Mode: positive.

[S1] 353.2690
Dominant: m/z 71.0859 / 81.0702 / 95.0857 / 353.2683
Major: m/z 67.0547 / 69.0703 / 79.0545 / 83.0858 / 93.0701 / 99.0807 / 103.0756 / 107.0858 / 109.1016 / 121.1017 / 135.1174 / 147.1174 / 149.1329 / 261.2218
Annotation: The ion is C21H37O4+. (p = 1.00). tR 313 s.
Peak assignments: 353.2683 = precursor | 261.2218 = C18H29O+ | 149.1329 = C11H17+ | 147.1174 = C11H15+ | 135.1174 = C10H15+ | 121.1017 = C9H13+ | 109.1016 = C8H13+ | 107.0858 = C8H11+ | 103.0756 = C5H11O2+ | 99.0807 = C6H11O+ | 95.0857 = C7H11+ | 93.0701 = C7H9+ | 83.0858 = C6H11+ | 81.0702 = C6H9+ | 79.0545 = C6H7+ | 71.0859 = C5H11+ | 69.0703 = C5H9+ | 67.0547 = C5H7+

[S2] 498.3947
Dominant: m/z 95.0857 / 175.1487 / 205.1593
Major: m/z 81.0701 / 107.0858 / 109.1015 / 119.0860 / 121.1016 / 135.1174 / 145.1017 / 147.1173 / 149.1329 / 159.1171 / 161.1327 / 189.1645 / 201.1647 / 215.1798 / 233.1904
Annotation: The ion is C32H52NO3+. (p = 0.97). tR 288 s.
Peak assignments: 233.1904 = C16H25O+ | 215.1798 = C16H23+ | 205.1593 = C14H21O+ | 201.1647 = C15H21+ | 189.1645 = C14H21+ | 175.1487 = C13H19+ | 161.1327 = C12H17+ | 159.1171 = C12H15+ | 149.1329 = C11H17+ | 147.1173 = C11H15+ | 145.1017 = C11H13+ | 135.1174 = C10H15+ | 121.1016 = C9H13+ | 119.0860 = C9H11+ | 109.1015 = C8H13+ | 107.0858 = C8H11+ | 95.0857 = C7H11+ | 81.0701 = C6H9+

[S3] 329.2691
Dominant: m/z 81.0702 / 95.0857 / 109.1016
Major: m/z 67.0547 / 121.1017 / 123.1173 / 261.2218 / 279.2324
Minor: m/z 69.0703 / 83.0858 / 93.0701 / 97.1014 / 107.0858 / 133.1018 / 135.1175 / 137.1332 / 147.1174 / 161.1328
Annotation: Ion C19H37O4+, likely [M+H]+ of C19H36O4; structure open. (p = 0.86). tR 310 s.
Peak assignments: 279.2324 = C18H31O2+ | 261.2218 = C18H29O+ | 161.1328 = C12H17+ | 147.1174 = C11H15+ | 137.1332 = C10H17+ | 135.1175 = C10H15+ | 133.1018 = C10H13+ | 123.1173 = C9H15+ | 121.1017 = C9H13+ | 109.1016 = C8H13+ | 107.0858 = C8H11+ | 97.1014 = C7H13+ | 95.0857 = C7H11+ | 93.0701 = C7H9+ | 83.0858 = C6H11+ | 81.0702 = C6H9+ | 69.0703 = C5H9+ | 67.0547 = C5H7+

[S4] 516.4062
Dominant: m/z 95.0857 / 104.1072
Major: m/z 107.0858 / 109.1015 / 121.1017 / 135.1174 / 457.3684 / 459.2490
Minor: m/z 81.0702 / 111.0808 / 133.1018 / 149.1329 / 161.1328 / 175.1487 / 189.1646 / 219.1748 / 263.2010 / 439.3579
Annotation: The ion is C32H54NO4+. This ion alone may not settle the call. (p = 0.92). tR 309 s.
Peak assignments: 457.3684 = C30H49O3+ | 439.3579 = C30H47O2+ | 263.2010 = C17H27O2+ | 219.1748 = C15H23O+ | 189.1646 = C14H21+ | 175.1487 = C13H19+ | 161.1328 = C12H17+ | 149.1329 = C11H17+ | 135.1174 = C10H15+ | 133.1018 = C10H13+ | 121.1017 = C9H13+ | 111.0808 = C7H11O+ | 109.1015 = C8H13+ | 107.0858 = C8H11+ | 104.1072 = C5H14NO+ | 95.0857 = C7H11+ | 81.0702 = C6H9+

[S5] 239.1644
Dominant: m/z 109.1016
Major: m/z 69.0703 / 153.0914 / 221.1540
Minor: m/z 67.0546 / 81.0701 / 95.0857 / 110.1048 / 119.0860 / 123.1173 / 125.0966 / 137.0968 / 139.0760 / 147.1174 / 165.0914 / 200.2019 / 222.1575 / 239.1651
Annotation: Level 3: related to the [M+H]+ ion of 6-[(2Z)-pent-2-en-1-yl]oxan-2-one, CCC=CCC1CCCC(=O)O1, with +C4H6O (+70.0419 Da). That gives C14H22O3 ([M+H]+). The formula is firmer than the structure. tR 303 s.
Peak assignments: 239.1651 = precursor | 221.1540 = C14H21O2+ | 165.0914 = C10H13O2+ | 153.0914 = C9H13O2+ | 139.0760 = C8H11O2+ | 137.0968 = C9H13O+ | 125.0966 = C8H13O+ | 123.1173 = C9H15+ | 109.1016 = C8H13+ | 95.0857 = C7H11+ | 81.0701 = C6H9+ | 69.0703 = C5H9+ | 67.0546 = C5H7+

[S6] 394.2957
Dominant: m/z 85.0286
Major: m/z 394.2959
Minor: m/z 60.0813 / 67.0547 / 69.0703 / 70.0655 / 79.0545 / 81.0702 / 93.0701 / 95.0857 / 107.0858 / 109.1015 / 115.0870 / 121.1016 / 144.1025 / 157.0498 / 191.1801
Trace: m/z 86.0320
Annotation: The ion is C23H40NO4+. Likely class: Fatty Acyls. (p = 1.00). tR 293 s.
Peak assignments: 394.2959 = precursor | 191.1801 = C14H23+ | 157.0498 = C7H9O4+ | 144.1025 = C7H14NO2+ | 121.1016 = C9H13+ | 109.1015 = C8H13+ | 107.0858 = C8H11+ | 95.0857 = C7H11+ | 93.0701 = C7H9+ | 85.0286 = C4H5O2+ | 81.0702 = C6H9+ | 79.0545 = C6H7+ | 70.0655 = C4H8N+ | 69.0703 = C5H9+ | 67.0547 = C5H7+ | 60.0813 = C3H10N+

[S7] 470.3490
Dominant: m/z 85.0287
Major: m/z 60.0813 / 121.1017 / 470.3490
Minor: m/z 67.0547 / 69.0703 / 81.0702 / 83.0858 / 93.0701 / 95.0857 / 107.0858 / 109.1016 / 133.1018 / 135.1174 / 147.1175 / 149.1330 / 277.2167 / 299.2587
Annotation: Fragments are those of a acylcarnitine. Mass fits CAR 19:2;O2, C26H47NO6, as [M+H]+. Only the carbons, unsaturation and extra oxygens of the chain are known. tR 299 s.
Peak assignments: 470.3490 = precursor | 299.2587 = C18H35O3+ | 277.2167 = C18H29O2+ | 149.1330 = C11H17+ | 147.1175 = C11H15+ | 135.1174 = C10H15+ | 133.1018 = C10H13+ | 121.1017 = C9H13+ | 109.1016 = C8H13+ | 107.0858 = C8H11+ | 95.0857 = C7H11+ | 93.0701 = C7H9+ | 85.0287 = C4H5O2+ | 83.0858 = C6H11+ | 81.0702 = C6H9+ | 69.0703 = C5H9+ | 67.0547 = C5H7+ | 60.0813 = C3H10N+

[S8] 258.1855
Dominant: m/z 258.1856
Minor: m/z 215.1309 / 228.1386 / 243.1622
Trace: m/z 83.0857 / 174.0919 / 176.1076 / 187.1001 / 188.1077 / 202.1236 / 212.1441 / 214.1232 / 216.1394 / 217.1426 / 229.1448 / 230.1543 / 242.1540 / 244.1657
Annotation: The ion is C17H24NO+. (p = 0.99). tR 323 s.
Peak assignments: 258.1856 = precursor | 243.1622 = C16H21NO+• | 242.1540 = C16H20NO+ | 230.1543 = C15H20NO+ | 228.1386 = C15H18NO+ | 216.1394 = C14H18NO+ | 215.1309 = C14H17NO+• | 214.1232 = C14H16NO+ | 212.1441 = C15H18N+ | 202.1236 = C13H16NO+ | 188.1077 = C12H14NO+ | 176.1076 = C11H14NO+ | 174.0919 = C11H12NO+ | 83.0857 = C6H11+

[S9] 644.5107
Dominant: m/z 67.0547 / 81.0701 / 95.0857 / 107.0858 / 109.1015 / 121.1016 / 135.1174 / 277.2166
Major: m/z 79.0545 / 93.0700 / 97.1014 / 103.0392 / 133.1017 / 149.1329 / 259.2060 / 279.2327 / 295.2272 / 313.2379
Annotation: Ion C36H70NO8+, likely [M+NH4]+ of C36H66O8; structure open. (p = 0.94). tR 319 s.
Peak assignments: 313.2379 = C18H33O4+ | 295.2272 = C18H31O3+ | 279.2327 = C18H31O2+ | 277.2166 = C18H29O2+ | 259.2060 = C18H27O+ | 149.1329 = C11H17+ | 135.1174 = C10H15+ | 133.1017 = C10H13+ | 121.1016 = C9H13+ | 109.1015 = C8H13+ | 107.0858 = C8H11+ | 103.0392 = C4H7O3+ | 97.1014 = C7H13+ | 95.0857 = C7H11+ | 93.0700 = C7H9+ | 81.0701 = C6H9+ | 79.0545 = C6H7+ | 67.0547 = C5H7+

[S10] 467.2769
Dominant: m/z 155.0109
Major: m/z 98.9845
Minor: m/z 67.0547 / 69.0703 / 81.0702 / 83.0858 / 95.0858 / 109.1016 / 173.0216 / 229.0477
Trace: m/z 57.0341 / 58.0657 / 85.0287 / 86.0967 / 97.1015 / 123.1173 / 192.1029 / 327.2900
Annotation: Ion C22H44O8P+, likely [M+H]+ of C22H43O8P; structure open. (p = 0.91). tR 310 s.
Peak assignments: 327.2900 = C20H39O3+ | 229.0477 = C6H14O7P+ | 173.0216 = C3H10O6P+ | 155.0109 = C3H8O5P+ | 109.1016 = C8H13+ | 98.9845 = H4O4P+ | 97.1015 = C7H13+ | 95.0858 = C7H11+ | 85.0287 = C4H5O2+ | 83.0858 = C6H11+ | 81.0702 = C6H9+ | 69.0703 = C5H9+ | 67.0547 = C5H7+ | 57.0341 = C3H5O+

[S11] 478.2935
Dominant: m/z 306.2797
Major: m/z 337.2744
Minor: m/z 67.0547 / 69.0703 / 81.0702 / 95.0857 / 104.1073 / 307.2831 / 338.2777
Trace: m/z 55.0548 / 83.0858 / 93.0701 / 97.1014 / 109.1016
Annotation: Lipid: LPE 18:2 (C23H44NO7P, [M+H]+). tR 298 s.
Peak assignments: 337.2744 = C21H37O3+ | 306.2797 = C20H36NO+ | 109.1016 = C8H13+ | 95.0857 = C7H11+ | 83.0858 = C6H11+ | 81.0702 = C6H9+ | 69.0703 = C5H9+ | 67.0547 = C5H7+

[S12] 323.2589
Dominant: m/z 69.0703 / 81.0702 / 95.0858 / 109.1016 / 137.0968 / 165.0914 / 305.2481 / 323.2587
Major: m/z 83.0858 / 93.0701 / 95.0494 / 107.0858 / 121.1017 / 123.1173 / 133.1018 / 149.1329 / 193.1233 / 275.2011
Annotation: Level 3: related to FA 20:4, with +H2O (+18.0106 Da). That gives C20H35O3+. Treat the relationship as a lead only. tR 285 s.
Peak assignments: 323.2587 = precursor | 305.2481 = C20H33O2+ | 193.1233 = C12H17O2+ | 165.0914 = C10H13O2+ | 149.1329 = C11H17+ | 137.0968 = C9H13O+ | 133.1018 = C10H13+ | 123.1173 = C9H15+ | 121.1017 = C9H13+ | 109.1016 = C8H13+ | 107.0858 = C8H11+ | 95.0858 = C7H11+ | 93.0701 = C7H9+ | 83.0858 = C6H11+ | 81.0702 = C6H9+ | 69.0703 = C5H9+

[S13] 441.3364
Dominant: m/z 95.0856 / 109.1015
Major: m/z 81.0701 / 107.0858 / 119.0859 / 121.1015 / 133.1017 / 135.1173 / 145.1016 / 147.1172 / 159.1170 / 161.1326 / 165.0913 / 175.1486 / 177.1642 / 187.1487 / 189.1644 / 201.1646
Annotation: The ion is C29H45O3+. (p = 1.00). tR 316 s.
Peak assignments: 201.1646 = C15H21+ | 189.1644 = C14H21+ | 187.1487 = C14H19+ | 177.1642 = C13H21+ | 175.1486 = C13H19+ | 165.0913 = C10H13O2+ | 161.1326 = C12H17+ | 159.1170 = C12H15+ | 147.1172 = C11H15+ | 145.1016 = C11H13+ | 135.1173 = C10H15+ | 133.1017 = C10H13+ | 121.1015 = C9H13+ | 119.0859 = C9H11+ | 109.1015 = C8H13+ | 107.0858 = C8H11+ | 95.0856 = C7H11+ | 81.0701 = C6H9+

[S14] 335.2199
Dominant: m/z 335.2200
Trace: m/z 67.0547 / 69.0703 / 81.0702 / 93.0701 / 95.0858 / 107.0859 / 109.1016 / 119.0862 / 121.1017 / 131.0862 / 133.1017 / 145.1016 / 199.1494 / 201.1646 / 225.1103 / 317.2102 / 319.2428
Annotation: Tentative composition C18H32NaO4+. (p = 0.76). tR 282 s.
Peak assignments: 335.2200 = precursor | 317.2102 = C18H30NaO3+ | 225.1103 = C10H18NaO4+ | 201.1646 = C15H21+ | 199.1494 = C15H19+ | 145.1016 = C11H13+ | 133.1017 = C10H13+ | 131.0862 = C10H11+ | 121.1017 = C9H13+ | 119.0862 = C9H11+ | 109.1016 = C8H13+ | 107.0859 = C8H11+ | 95.0858 = C7H11+ | 93.0701 = C7H9+ | 81.0702 = C6H9+ | 69.0703 = C5H9+ | 67.0547 = C5H7+

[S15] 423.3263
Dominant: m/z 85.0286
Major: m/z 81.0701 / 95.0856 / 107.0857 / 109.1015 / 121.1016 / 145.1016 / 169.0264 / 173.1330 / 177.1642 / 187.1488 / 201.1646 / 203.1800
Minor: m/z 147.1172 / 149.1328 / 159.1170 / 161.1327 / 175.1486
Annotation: The ion is C29H43O2+. Likely class: Prenol lipids. (p = 1.00). tR 319 s.
Peak assignments: 203.1800 = C15H23+ | 201.1646 = C15H21+ | 187.1488 = C14H19+ | 177.1642 = C13H21+ | 175.1486 = C13H19+ | 173.1330 = C13H17+ | 161.1327 = C12H17+ | 159.1170 = C12H15+ | 149.1328 = C11H17+ | 147.1172 = C11H15+ | 145.1016 = C11H13+ | 121.1016 = C9H13+ | 109.1015 = C8H13+ | 107.0857 = C8H11+ | 95.0856 = C7H11+ | 85.0286 = C4H5O2+ | 81.0701 = C6H9+

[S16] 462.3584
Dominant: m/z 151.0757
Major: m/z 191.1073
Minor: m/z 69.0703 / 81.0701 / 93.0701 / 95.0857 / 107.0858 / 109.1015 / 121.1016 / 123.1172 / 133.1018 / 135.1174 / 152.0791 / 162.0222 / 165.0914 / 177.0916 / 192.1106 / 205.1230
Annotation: Ion C28H48NO4+, likely [M+NH4]+ of C28H44O4; structure open. Likely class: Prenol lipids. (p = 0.98). tR 324 s.
Peak assignments: 205.1230 = C13H17O2+ | 191.1073 = C12H15O2+ | 177.0916 = C11H13O2+ | 165.0914 = C10H13O2+ | 151.0757 = C9H11O2+ | 135.1174 = C10H15+ | 133.1018 = C10H13+ | 123.1172 = C9H15+ | 121.1016 = C9H13+ | 109.1015 = C8H13+ | 107.0858 = C8H11+ | 95.0857 = C7H11+ | 93.0701 = C7H9+ | 81.0701 = C6H9+ | 69.0703 = C5H9+

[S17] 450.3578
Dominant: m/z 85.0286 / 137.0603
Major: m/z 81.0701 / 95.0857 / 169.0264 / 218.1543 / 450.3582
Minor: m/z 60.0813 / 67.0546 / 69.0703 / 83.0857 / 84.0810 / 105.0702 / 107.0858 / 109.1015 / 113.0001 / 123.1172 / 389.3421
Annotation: The ion is C27H48NO4+. (p = 1.00). tR 321 s.
Peak assignments: 450.3582 = precursor | 389.3421 = C26H45O2+ | 218.1543 = C14H20NO+ | 137.0603 = C8H9O2+ | 123.1172 = C9H15+ | 109.1015 = C8H13+ | 107.0858 = C8H11+ | 105.0702 = C8H9+ | 95.0857 = C7H11+ | 85.0286 = C4H5O2+ | 84.0810 = C5H10N+ | 83.0857 = C6H11+ | 81.0701 = C6H9+ | 69.0703 = C5H9+ | 67.0546 = C5H7+ | 60.0813 = C3H10N+

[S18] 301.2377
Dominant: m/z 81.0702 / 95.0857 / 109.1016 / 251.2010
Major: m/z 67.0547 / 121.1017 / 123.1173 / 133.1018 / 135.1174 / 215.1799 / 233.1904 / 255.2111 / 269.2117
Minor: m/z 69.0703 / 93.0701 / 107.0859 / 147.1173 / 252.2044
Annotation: Ion C17H33O4+, likely [M+H]+ of C17H32O4; structure open. (p = 0.97). tR 289 s.
Peak assignments: 269.2117 = C16H29O3+ | 251.2010 = C16H27O2+ | 233.1904 = C16H25O+ | 215.1799 = C16H23+ | 147.1173 = C11H15+ | 135.1174 = C10H15+ | 133.1018 = C10H13+ | 123.1173 = C9H15+ | 121.1017 = C9H13+ | 109.1016 = C8H13+ | 107.0859 = C8H11+ | 95.0857 = C7H11+ | 93.0701 = C7H9+ | 81.0702 = C6H9+ | 69.0703 = C5H9+ | 67.0547 = C5H7+
Chance of each structure for C17H32O4 [M+H]+: methyl 16-hydroxy-9-oxohexadecanoate, COC(=O)CCCCCCCC(=O)CCCCCCCO: 49% | methyl 16-hydroxy-8-oxohexadecanoate, COC(=O)CCCCCCC(=O)CCCCCCCCO: 5% | something else: 46%

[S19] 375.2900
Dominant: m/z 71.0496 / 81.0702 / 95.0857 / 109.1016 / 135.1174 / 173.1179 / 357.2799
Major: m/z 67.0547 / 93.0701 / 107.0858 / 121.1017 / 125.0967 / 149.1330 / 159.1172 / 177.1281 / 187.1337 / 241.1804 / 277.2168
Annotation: The ion is C24H39O3+. (p = 1.00). tR 297 s.
Peak assignments: 357.2799 = C24H37O2+ | 277.2168 = C18H29O2+ | 241.1804 = C14H25O3+ | 187.1337 = C10H19O3+ | 177.1281 = C12H17O+ | 173.1179 = C9H17O3+ | 159.1172 = C12H15+ | 149.1330 = C11H17+ | 135.1174 = C10H15+ | 125.0967 = C8H13O+ | 121.1017 = C9H13+ | 109.1016 = C8H13+ | 107.0858 = C8H11+ | 95.0857 = C7H11+ | 93.0701 = C7H9+ | 81.0702 = C6H9+ | 71.0496 = C4H7O+ | 67.0547 = C5H7+

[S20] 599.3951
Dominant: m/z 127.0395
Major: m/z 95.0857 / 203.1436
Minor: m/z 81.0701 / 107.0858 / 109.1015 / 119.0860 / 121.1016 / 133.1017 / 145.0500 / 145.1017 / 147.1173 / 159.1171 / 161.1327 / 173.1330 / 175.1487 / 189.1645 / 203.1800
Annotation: Ion C36H55O7+, likely [M+H]+ of C36H54O7; structure open. (p = 0.73). tR 314 s.
Peak assignments: 203.1800 = C15H23+ | 203.1436 = C14H19O+ | 189.1645 = C14H21+ | 175.1487 = C13H19+ | 173.1330 = C13H17+ | 161.1327 = C12H17+ | 159.1171 = C12H15+ | 147.1173 = C11H15+ | 145.1017 = C11H13+ | 145.0500 = C6H9O4+ | 133.1017 = C10H13+ | 127.0395 = C6H7O3+ | 121.1016 = C9H13+ | 119.0860 = C9H11+ | 109.1015 = C8H13+ | 107.0858 = C8H11+ | 95.0857 = C7H11+ | 81.0701 = C6H9+

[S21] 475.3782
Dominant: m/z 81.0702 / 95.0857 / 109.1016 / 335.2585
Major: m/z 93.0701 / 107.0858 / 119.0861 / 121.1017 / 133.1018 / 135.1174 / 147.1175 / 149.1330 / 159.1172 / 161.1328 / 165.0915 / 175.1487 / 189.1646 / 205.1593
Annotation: The ion is C30H51O4+. Likely class: Prenol lipids. (p = 1.00). tR 289 s.
Peak assignments: 335.2585 = C21H35O3+ | 205.1593 = C14H21O+ | 189.1646 = C14H21+ | 175.1487 = C13H19+ | 165.0915 = C10H13O2+ | 161.1328 = C12H17+ | 159.1172 = C12H15+ | 149.1330 = C11H17+ | 147.1175 = C11H15+ | 135.1174 = C10H15+ | 133.1018 = C10H13+ | 121.1017 = C9H13+ | 119.0861 = C9H11+ | 109.1016 = C8H13+ | 107.0858 = C8H11+ | 95.0857 = C7H11+ | 93.0701 = C7H9+ | 81.0702 = C6H9+

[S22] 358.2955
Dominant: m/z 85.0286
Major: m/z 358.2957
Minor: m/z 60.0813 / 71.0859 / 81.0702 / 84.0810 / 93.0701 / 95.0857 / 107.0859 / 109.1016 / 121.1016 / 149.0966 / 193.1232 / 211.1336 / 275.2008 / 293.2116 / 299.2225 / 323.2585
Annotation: Lipid: CAR 13:0 (C20H39NO4, [M+H]+). tR 287 s.
Peak assignments: 358.2957 = precursor | 323.2585 = C20H35O3+ | 299.2225 = C17H31O4+ | 193.1232 = C12H17O2+ | 149.0966 = C10H13O+ | 121.1016 = C9H13+ | 109.1016 = C8H13+ | 107.0859 = C8H11+ | 95.0857 = C7H11+ | 93.0701 = C7H9+ | 85.0286 = C4H5O2+ | 84.0810 = C5H10N+ | 81.0702 = C6H9+ | 71.0859 = C5H11+ | 60.0813 = C3H10N+

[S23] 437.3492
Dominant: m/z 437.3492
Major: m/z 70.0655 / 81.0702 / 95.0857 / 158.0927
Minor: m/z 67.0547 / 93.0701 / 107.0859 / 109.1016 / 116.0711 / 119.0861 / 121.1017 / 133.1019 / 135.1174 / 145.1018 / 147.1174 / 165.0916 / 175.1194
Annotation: [M+H]+ of C24H44N4O3. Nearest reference: FA 18:2 amide of arginine; the fit is partial. The chain is known only by its carbons and double bonds. tR 300 s.
Peak assignments: 437.3492 = precursor | 175.1194 = C6H15N4O2+ | 165.0916 = C10H13O2+ | 158.0927 = C6H12N3O2+ | 147.1174 = C11H15+ | 145.1018 = C11H13+ | 133.1019 = C10H13+ | 121.1017 = C9H13+ | 119.0861 = C9H11+ | 116.0711 = C5H10NO2+ | 109.1016 = C8H13+ | 107.0859 = C8H11+ | 95.0857 = C7H11+ | 93.0701 = C7H9+ | 81.0702 = C6H9+ | 70.0655 = C4H8N+ | 67.0547 = C5H7+

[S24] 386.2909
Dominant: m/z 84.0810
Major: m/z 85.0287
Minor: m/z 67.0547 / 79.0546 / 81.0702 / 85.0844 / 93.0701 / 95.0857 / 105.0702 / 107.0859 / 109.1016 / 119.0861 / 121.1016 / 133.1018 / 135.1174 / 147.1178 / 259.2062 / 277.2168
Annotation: The ion is C21H40NO5+. (p = 0.99). tR 304 s.
Peak assignments: 277.2168 = C18H29O2+ | 259.2062 = C18H27O+ | 147.1178 = C11H15+ | 135.1174 = C10H15+ | 133.1018 = C10H13+ | 121.1016 = C9H13+ | 119.0861 = C9H11+ | 109.1016 = C8H13+ | 107.0859 = C8H11+ | 105.0702 = C8H9+ | 95.0857 = C7H11+ | 93.0701 = C7H9+ | 85.0287 = C4H5O2+ | 81.0702 = C6H9+ | 79.0546 = C6H7+ | 67.0547 = C5H7+

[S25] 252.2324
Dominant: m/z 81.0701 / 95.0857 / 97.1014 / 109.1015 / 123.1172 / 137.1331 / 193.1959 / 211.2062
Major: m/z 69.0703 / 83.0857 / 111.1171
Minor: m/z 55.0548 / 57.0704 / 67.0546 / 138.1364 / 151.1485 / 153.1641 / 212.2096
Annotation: The ion is C16H30NO+. (p = 0.97). tR 322 s.
Peak assignments: 211.2062 = C14H27O+ | 193.1959 = C14H25+ | 153.1641 = C11H21+ | 151.1485 = C11H19+ | 137.1331 = C10H17+ | 123.1172 = C9H15+ | 111.1171 = C8H15+ | 109.1015 = C8H13+ | 97.1014 = C7H13+ | 95.0857 = C7H11+ | 83.0857 = C6H11+ | 81.0701 = C6H9+ | 69.0703 = C5H9+ | 67.0546 = C5H7+ | 57.0704 = C4H9+ | 55.0548 = C4H7+

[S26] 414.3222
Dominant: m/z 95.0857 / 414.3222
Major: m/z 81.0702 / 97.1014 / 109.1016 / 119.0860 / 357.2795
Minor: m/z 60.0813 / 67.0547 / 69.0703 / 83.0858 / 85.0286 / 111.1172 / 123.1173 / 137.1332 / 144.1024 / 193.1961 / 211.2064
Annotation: The ion is C23H44NO5+. (p = 1.00). tR 295 s.
Peak assignments: 414.3222 = precursor | 211.2064 = C14H27O+ | 193.1961 = C14H25+ | 144.1024 = C7H14NO2+ | 137.1332 = C10H17+ | 123.1173 = C9H15+ | 119.0860 = C9H11+ | 111.1172 = C8H15+ | 109.1016 = C8H13+ | 97.1014 = C7H13+ | 95.0857 = C7H11+ | 85.0286 = C4H5O2+ | 83.0858 = C6H11+ | 81.0702 = C6H9+ | 69.0703 = C5H9+ | 67.0547 = C5H7+ | 60.0813 = C3H10N+

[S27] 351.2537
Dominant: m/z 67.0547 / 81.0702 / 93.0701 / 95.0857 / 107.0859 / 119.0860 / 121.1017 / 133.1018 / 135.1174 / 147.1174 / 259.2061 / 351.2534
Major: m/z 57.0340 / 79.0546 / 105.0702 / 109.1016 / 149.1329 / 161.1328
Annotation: The ion is C21H35O4+. (p = 1.00). tR 302 s.
Peak assignments: 351.2534 = precursor | 259.2061 = C18H27O+ | 161.1328 = C12H17+ | 149.1329 = C11H17+ | 147.1174 = C11H15+ | 135.1174 = C10H15+ | 133.1018 = C10H13+ | 121.1017 = C9H13+ | 119.0860 = C9H11+ | 109.1016 = C8H13+ | 107.0859 = C8H11+ | 105.0702 = C8H9+ | 95.0857 = C7H11+ | 93.0701 = C7H9+ | 81.0702 = C6H9+ | 79.0546 = C6H7+ | 67.0547 = C5H7+ | 57.0340 = C3H5O+

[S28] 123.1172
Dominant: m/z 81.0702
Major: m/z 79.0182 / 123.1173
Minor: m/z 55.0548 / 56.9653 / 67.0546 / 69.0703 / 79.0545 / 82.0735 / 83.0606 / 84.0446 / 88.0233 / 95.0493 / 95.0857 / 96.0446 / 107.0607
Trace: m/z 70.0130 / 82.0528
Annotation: The ion is C9H15+. (p = 1.00). tR 313 s.
Peak assignments: 123.1173 = precursor | 95.0857 = C7H11+ | 81.0702 = C6H9+ | 79.0545 = C6H7+ | 69.0703 = C5H9+ | 67.0546 = C5H7+ | 55.0548 = C4H7+

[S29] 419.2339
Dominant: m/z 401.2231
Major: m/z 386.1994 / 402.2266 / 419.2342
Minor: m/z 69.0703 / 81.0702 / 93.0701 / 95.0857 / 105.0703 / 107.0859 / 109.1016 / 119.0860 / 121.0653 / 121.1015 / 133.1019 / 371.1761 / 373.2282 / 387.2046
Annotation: Tentative composition C26H31N2O3+. (p = 0.64). tR 311 s.
Peak assignments: 419.2342 = precursor | 401.2231 = C26H29N2O2+ | 386.1994 = C25H26N2O2+• | 373.2282 = C25H29N2O+ | 371.1761 = C24H23N2O2+ | 133.1019 = C10H13+ | 121.1015 = C9H13+ | 121.0653 = C8H9O+ | 119.0860 = C9H11+ | 109.1016 = C8H13+ | 107.0859 = C8H11+ | 105.0703 = C8H9+ | 95.0857 = C7H11+ | 93.0701 = C7H9+ | 81.0702 = C6H9+ | 69.0703 = C5H9+

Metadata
Species: Mus musculus
Acquired on: Q-Exactive
Study design: Fecal metabolomes of atherosclerosis-prone knockout mice on a high-fat diet were followed over time. Mice were exposed to intermittent hypoxia and hypercapnia (a model of sleep apnea) or room air to find gut metabolites predicting exposure.
Sample: material: feces
Data set: assorted dataset
MassIVE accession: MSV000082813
